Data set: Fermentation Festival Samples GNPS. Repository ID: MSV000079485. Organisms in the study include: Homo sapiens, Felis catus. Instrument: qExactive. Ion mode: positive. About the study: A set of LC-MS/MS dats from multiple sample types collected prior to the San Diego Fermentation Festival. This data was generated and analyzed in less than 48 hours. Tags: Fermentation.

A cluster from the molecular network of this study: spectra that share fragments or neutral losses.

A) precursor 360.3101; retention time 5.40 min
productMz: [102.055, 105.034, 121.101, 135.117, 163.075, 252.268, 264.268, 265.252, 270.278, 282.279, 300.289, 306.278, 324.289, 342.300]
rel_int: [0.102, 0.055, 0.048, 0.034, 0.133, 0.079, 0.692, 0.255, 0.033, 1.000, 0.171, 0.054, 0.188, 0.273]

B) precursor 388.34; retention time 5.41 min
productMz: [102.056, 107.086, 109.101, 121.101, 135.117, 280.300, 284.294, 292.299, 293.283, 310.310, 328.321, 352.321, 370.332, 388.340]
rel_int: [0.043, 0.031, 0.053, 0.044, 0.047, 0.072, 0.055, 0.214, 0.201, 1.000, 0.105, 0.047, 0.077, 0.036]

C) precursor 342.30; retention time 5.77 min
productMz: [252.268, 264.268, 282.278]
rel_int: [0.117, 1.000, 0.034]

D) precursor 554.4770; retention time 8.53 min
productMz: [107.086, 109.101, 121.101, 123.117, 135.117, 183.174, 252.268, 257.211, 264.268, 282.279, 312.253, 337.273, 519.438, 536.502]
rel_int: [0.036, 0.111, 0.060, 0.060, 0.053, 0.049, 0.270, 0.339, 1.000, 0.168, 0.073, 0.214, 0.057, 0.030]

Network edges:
B vs A: delta m/z 28.030, +C2H4
B vs C: delta m/z 46.040, +C2H6O
D vs C: delta m/z 212.177, +C13H24O2

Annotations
A: Main product ions: 282.279 C18H36NO+, 264.268 C18H34N+. C20H41NO4, [M+H]+: Cer 20:0;O3 or an isomer (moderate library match). Only the total of carbons and double bonds is known.
B: Propagated from A (+C2H4): C22H45NO4 as [M+H]+. Most simply C2H4 more (chain two carbons longer, or two methyls), position undetermined.
C: C20H39NO3, seen as [M+H]+: Cer 18:1;O2/2:0.
D: The ion is best explained as C33H64NO5+.
